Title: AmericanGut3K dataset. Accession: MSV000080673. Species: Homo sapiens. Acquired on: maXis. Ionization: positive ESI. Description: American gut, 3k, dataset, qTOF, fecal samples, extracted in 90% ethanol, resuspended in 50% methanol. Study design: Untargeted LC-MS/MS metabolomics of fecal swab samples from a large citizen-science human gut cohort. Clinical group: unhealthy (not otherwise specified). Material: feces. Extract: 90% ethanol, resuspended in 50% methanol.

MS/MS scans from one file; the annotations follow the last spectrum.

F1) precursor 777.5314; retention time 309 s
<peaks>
147.1148,5
161.1338,4
199.1485,5 (C15H19+)
307.2413,8 (C23H31+)
325.2520,31 (C23H33O+)
326.2553,10
335.2327,7
353.2458,16 (C24H33O2+)
371.2583,100 (C24H35O3+)
372.2610,21
373.2672,6
389.2691,86 (C24H37O4+)
390.2717,23
411.2566,7
445.2202,5 (C25H33O7+)
</peaks>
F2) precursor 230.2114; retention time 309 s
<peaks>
95.0859,3 (C7H11+ (C6H17NO2 lost))
108.0310,3
151.0783,2
164.9399,4
179.1427,5
184.2123,3
185.2107,3
197.1539,12
202.2163,21 (C12H28NO+ (CO lost))
203.2180,3
205.0060,2
212.2011,19 (C13H26NO+ (H2O lost))
215.0801,2
215.1592,2
230.2116,100 (C13H28NO2+ precursor)
</peaks>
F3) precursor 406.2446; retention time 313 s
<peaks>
79.0535,5 (C6H7+)
93.0707,7 (C7H9+)
107.0850,24 (C8H11+)
121.1023,18
149.1323,100 (C11H17+)
150.1361,7
189.1642,11 (C14H21+)
267.1900,5
269.1761,9 (C15H25O4+ (C4H11NO4 lost))
327.2100,5
329.1972,47 (C17H29O6+ (C2H7NO2 lost))
330.1971,11
406.2498,4
</peaks>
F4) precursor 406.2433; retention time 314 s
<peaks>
79.0556,7
93.0699,4 (C7H9+)
107.0872,13
111.0850,4
121.1017,13 (C9H13+)
149.1325,100 (C11H17+)
150.1350,11
209.1536,6 (C13H21O2+ (C6H15NO6 lost))
269.1709,9
327.2163,5 (C18H31O5+ (CH5NO3 lost))
329.1964,68 (C17H29O6+ (C2H7NO2 lost))
330.1989,10
</peaks>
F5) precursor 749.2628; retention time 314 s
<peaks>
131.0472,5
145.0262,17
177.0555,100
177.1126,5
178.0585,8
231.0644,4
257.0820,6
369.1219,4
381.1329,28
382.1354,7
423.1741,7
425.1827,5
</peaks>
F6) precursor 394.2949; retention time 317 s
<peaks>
85.0237,2
90.0485,3
95.0830,2
107.0831,2
118.0499,27 (C4H8NO3+)
118.0881,2
124.0712,3
128.0719,3
131.0818,3
135.1160,3 (C10H15+)
142.0866,3 (C7H12NO2+)
147.1191,2
157.0998,2
165.1654,3
178.1353,2
190.1284,2
198.1086,2
221.2147,2
261.9720,2
291.2079,2
294.2513,4
321.2898,2
336.2534,4 (C20H34NO3+ (C3H6O lost))
348.2915,3 (C22H38NO2+ (CH2O2 lost))
376.2839,2 (C23H38NO3+ (H2O lost))
392.2889,2
392.4053,2
394.2950,100 (C23H40NO4+ precursor)
</peaks>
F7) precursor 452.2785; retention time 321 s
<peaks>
83.0862,8 (C6H11+)
97.1046,8
107.0834,9
109.1020,9 (C8H13+)
140.0666,12
223.0074,8
277.0059,11
278.0091,12
279.0006,9
284.1462,8
295.0136,15
311.0326,10
311.2586,100 (C19H35O3+ (C2H8NO4P lost))
312.2588,19
313.2582,12
323.0545,8
345.2169,9 (C18H34O4P+ (C3H9NO3 lost))
369.1599,9
372.6987,9
384.0986,11
405.1620,15
406.1627,8
421.1325,14
423.1754,27
424.1687,8
426.1320,23
427.1305,8
445.1523,9
</peaks>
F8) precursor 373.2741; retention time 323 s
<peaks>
81.0688,13
119.0831,18
133.1048,15
135.0803,14 (C9H11O+)
147.1173,15 (C11H15+)
159.1172,20 (C12H15+)
171.1233,12
181.1214,13 (C11H17O2+ (C13H20O lost))
195.1453,8
199.1178,9
199.1500,9
210.1378,10
215.1780,12 (C16H23+ (C8H14O3 lost))
227.1409,9
253.1924,10
268.2632,12
273.1893,9
287.1144,9
319.2527,12
337.2543,49 (C24H33O+ (2 H2O lost))
355.2198,9
355.2650,100 (C24H35O2+ (H2O lost))
356.2618,16
357.2830,42
358.2760,15
371.1657,19
371.2950,20
373.2735,42 (C24H37O3+ precursor)
</peaks>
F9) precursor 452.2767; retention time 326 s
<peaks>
81.0724,6
95.0874,5
113.0957,4 (C7H13O+)
137.0360,4 (C4H10O3P+)
155.0125,5
171.1386,9 (C10H19O2+)
216.0638,5 (C5H15NO6P+)
217.0182,4
221.1937,4
249.1944,4
280.2692,15
281.2619,4
301.1501,5
311.2576,100 (C19H35O3+ (C2H8NO4P lost))
312.2611,24
391.2209,10
405.1613,8
405.6526,4
423.1691,7
434.2655,14 (C21H41NO6P+ (H2O lost))
442.1873,5
452.2780,59 (C21H43NO7P+ precursor)
</peaks>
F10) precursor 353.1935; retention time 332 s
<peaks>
81.0686,1
81.0897,2
83.0100,2 (C2H4NaO2+)
83.0828,1
95.0855,5 (C7H11+)
105.0623,2
119.0852,3 (C9H11+)
137.1328,1 (C10H17+)
138.1020,2
151.1501,1
155.0671,2 (C6H12NaO3+ (C11H18O3 lost))
170.1518,1
185.0679,1
217.1569,2 (C13H22NaO+ (C4H8O5 lost))
217.1965,1
225.0565,1
229.9207,1
233.1462,1
243.9332,2
253.0791,1
277.2473,2
293.1741,19
294.1754,2
313.1788,1
314.1918,1
317.2511,1
351.2167,9
353.1917,100 (C17H30NaO6+ precursor)
</peaks>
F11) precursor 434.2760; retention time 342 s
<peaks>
79.0557,13
83.0879,9
93.0696,16 (C7H9+)
95.0858,31 (C7H11+)
107.0860,23 (C8H11+)
108.0885,7
113.0960,8 (C7H13O+)
121.1008,53 (C9H13+)
133.0638,8 (C9H9O+)
135.1165,28 (C10H15+)
149.1316,13 (C11H17+)
177.1633,97 (C13H21+)
178.1680,17
195.1742,9 (C13H23O+)
235.2040,13
237.1864,40
238.1918,7
271.1351,7
295.2263,17 (C18H31O3+ (C3H9NO5 lost))
297.2047,90 (C17H29O4+ (C4H11NO4 lost))
298.2110,16
355.2425,11
357.1908,7 (C18H29O7+ (C3H11NO lost))
357.2278,100 (C19H33O6+ (C2H7NO2 lost))
358.2267,14
359.2311,9
375.2138,10
377.2326,20
</peaks>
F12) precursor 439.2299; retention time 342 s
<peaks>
79.0551,2 (C6H7+)
95.0864,3 (C7H11+)
99.0832,2
107.0839,2
121.1020,6 (C9H13+)
135.1189,2
149.1153,1
149.1357,1
159.1169,2 (C12H15+)
173.0790,2 (C6H14NaO4+)
175.1467,1
177.1635,9 (C13H21+)
199.1347,1
259.1657,3 (C15H24NaO2+ (C6H12O6 lost))
300.2252,1
317.2042,3
319.1914,7 (C19H27O4+ (C2H9NaO4 lost))
319.3011,2
331.2853,1
340.2099,1
377.2248,2
378.2373,2
379.2086,19 (C19H32NaO6+ (C2H4O2 lost))
380.2178,5
436.7779,1
437.1908,4
437.2510,13
439.2313,100 (C21H36NaO8+ precursor)
</peaks>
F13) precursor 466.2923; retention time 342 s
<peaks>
83.0848,4 (C6H11+)
103.0424,4
121.0993,5
133.0853,6
155.0106,11 (C3H8O5P+)
171.1361,7
190.0694,4
216.0638,11 (C5H15NO6P+)
294.2814,16
325.2729,100 (C20H37O3+ (C2H8NO4P lost))
326.2758,33
327.2804,6
385.2923,8
405.2473,5
448.2867,18
449.2870,7
466.2953,58 (C22H45NO7P+ precursor)
</peaks>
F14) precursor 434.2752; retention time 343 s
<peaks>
93.0711,5
95.0847,24 (C7H11+)
97.0580,6
105.0735,6
107.0845,14 (C8H11+)
119.0866,5
121.1013,27 (C9H13+)
122.1031,5
135.1160,16 (C10H15+)
147.1180,5
149.1342,7
175.1463,7
177.1648,100 (C13H21+)
178.1674,11
211.1743,5
217.1967,6
221.1414,7
237.1886,22
295.2232,6
297.1472,5
297.2043,69 (C17H29O4+ (C4H11NO4 lost))
355.2499,5 (C20H35O5+ (CH5NO3 lost))
357.2253,62 (C19H33O6+ (C2H7NO2 lost))
358.2300,14
375.2244,6
377.2364,5
398.2856,5
412.9580,5
</peaks>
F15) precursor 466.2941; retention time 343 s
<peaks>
171.1380,5 (C10H19O2+)
177.1111,6 (C8H17O4+)
216.0623,6 (C5H15NO6P+)
294.2832,4
313.2722,5 (C19H37O3+ (C3H8NO4P lost))
325.2733,100 (C20H37O3+ (C2H8NO4P lost))
326.2778,21
405.2484,9
448.2774,20
449.2881,5
466.2940,44 (C22H45NO7P+ precursor)
</peaks>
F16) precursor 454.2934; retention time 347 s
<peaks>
216.0634,7 (C5H15NO6P+)
282.2800,9 (C18H36NO+ (C3H9O6P lost))
313.2733,100 (C19H37O3+ (C2H8NO4P lost))
314.2777,20
393.2394,8 (C19H38O6P+ (C2H7NO lost))
436.2829,23 (C21H43NO6P+ (H2O lost))
437.2840,4
454.2933,55 (C21H45NO7P+ precursor)
</peaks>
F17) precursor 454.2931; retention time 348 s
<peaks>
216.0631,6 (C5H15NO6P+)
282.2786,10 (C18H36NO+ (C3H9O6P lost))
313.2737,100 (C19H37O3+ (C2H8NO4P lost))
314.2771,20
393.2398,9 (C19H38O6P+ (C2H7NO lost))
436.2822,22 (C21H43NO6P+ (H2O lost))
437.2860,5
454.2926,56 (C21H45NO7P+ precursor)
</peaks>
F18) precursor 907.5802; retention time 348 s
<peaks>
282.2805,6 (C18H36NO+)
313.2733,48 (C19H37O3+)
314.2763,6
436.2772,8
454.2923,100
455.2977,22
456.2982,6
825.5517,14
826.5563,5
907.5712,8 (C42H89N2O14P2+ precursor)
</peaks>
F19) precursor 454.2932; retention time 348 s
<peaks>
216.0624,5 (C5H15NO6P+)
282.2781,9 (C18H36NO+ (C3H9O6P lost))
313.2739,100 (C19H37O3+ (C2H8NO4P lost))
314.2776,20
393.2402,10 (C19H38O6P+ (C2H7NO lost))
436.2832,20 (C21H43NO6P+ (H2O lost))
437.2862,4
454.2928,59 (C21H45NO7P+ precursor)
</peaks>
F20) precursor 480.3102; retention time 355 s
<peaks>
216.0641,7
308.2951,8 (C20H38NO+ (C3H9O6P lost))
339.2886,100 (C21H39O3+ (C2H8NO4P lost))
340.2893,26
341.2951,4
419.2578,10 (C21H40O6P+ (C2H7NO lost))
462.2963,25 (C23H45NO6P+ (H2O lost))
463.2942,7
480.3087,71 (C23H47NO7P+ precursor)
</peaks>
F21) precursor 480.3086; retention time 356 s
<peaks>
155.0109,4 (C3H8O5P+)
216.0638,7 (C5H15NO6P+)
308.2939,9 (C20H38NO+ (C3H9O6P lost))
339.2895,100 (C21H39O3+ (C2H8NO4P lost))
340.2939,19
341.2964,4
419.2560,10 (C21H40O6P+ (C2H7NO lost))
462.2974,25 (C23H45NO6P+ (H2O lost))
463.3035,7
480.3082,83 (C23H47NO7P+ precursor)
</peaks>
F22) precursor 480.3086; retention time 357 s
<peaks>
216.0661,5
308.2946,16 (C20H38NO+ (C3H9O6P lost))
339.2890,100 (C21H39O3+ (C2H8NO4P lost))
340.2910,21
419.2491,5
462.2983,17 (C23H45NO6P+ (H2O lost))
463.3047,7
480.3081,70 (C23H47NO7P+ precursor)
</peaks>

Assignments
F1 (777.5314): Composition C48H73O8+; not identified further. Likely class: Steroids and steroid derivatives.
F2 (230.2114): Composition C13H28NO2+; not identified further.
F3 (406.2446): Likely formula C19H32O8 ([M+NH4]+, ion C19H36NO8+). Likely class: Carboxylic acids and derivatives.
F4 (406.2433): Likely formula C19H32O8 ([M+NH4]+, ion C19H36NO8+). Likely class: Carboxylic acids and derivatives.
F5 (749.2628): Unassigned.
F6 (394.2949): Composition C23H40NO4+; not identified further.
F7 (452.2785): Lipid: LPE 16:1 (C21H42NO7P, [M+H]+).
F8 (373.2741): Composition C24H37O3+; not identified further. Likely class: Steroids and steroid derivatives.
F9 (452.2767): lysophosphatidylethanolamine; LPE 16:1; C21H42NO7P; [M+H]+.
F10 (353.1935): Composition C17H30NaO6+; not identified further.
F11 (434.2760): Likely formula C21H36O8 ([M+NH4]+, ion C21H40NO8+). Likely class: Carboxylic acids and derivatives.
Ranked candidates for C21H36O8 [M+NH4]+: 7% [7-acetyloxy-4,4-bis(3-acetyloxypropyl)heptyl] acetate, CC(=O)OCCCC(CCCOC(C)=O)(CCCOC(C)=O)CCCOC(C)=O; 5% [(2S,3S,4R)-2,3,4-triacetyloxytridecyl] acetate, CCCCCCCCCC(OC(C)=O)C(OC(C)=O)C(COC(C)=O)OC(C)=O; 88% none of these
F12 (439.2299): Likely formula C21H36O8 ([M+Na]+, ion C21H36NaO8+). Likely class: Carboxylic acids and derivatives.
F13 (466.2923): Level 3: LPE 17:1 | C22H44NO7P | [M+H]+.
F14 (434.2752): Likely formula C21H36O8 ([M+NH4]+, ion C21H40NO8+). Likely class: Carboxylic acids and derivatives.
Ranked candidates for C21H36O8 [M+NH4]+: 7% [7-acetyloxy-4,4-bis(3-acetyloxypropyl)heptyl] acetate, CC(=O)OCCCC(CCCOC(C)=O)(CCCOC(C)=O)CCCOC(C)=O; 5% [(2S,3S,4R)-2,3,4-triacetyloxytridecyl] acetate, CCCCCCCCCC(OC(C)=O)C(OC(C)=O)C(COC(C)=O)OC(C)=O; 88% none of these
F15 (466.2941): Level 3: LPE 17:1 | C22H44NO7P | [M+H]+.
F16 (454.2934): Lipid: LPE 16:0 (C21H44NO7P, [M+H]+).
F17 (454.2931): Level 3: LPE 16:0 | C21H44NO7P | [M+H]+. The spectrum gives chain length, not branching or attachment site.
F18 (907.5802): Composition C42H89N2O14P2+; not identified further. Likely class: Glycerophospholipids.
F19 (454.2932): [M+H]+ of LPE 16:0, C21H44NO7P (rule-based lipid annotation).
F20 (480.3102): Level 3: LPE 18:1 | C23H46NO7P | [M+H]+. Double-bond position and branching are not determined.
F21 (480.3086): Fragments are those of a lysophosphatidylethanolamine. Mass fits LPE 18:1, C23H46NO7P, as [M+H]+.
F22 (480.3086): lysophosphatidylethanolamine; LPE 18:1; C23H46NO7P; [M+H]+. The chain is known only by its carbons and double bonds.
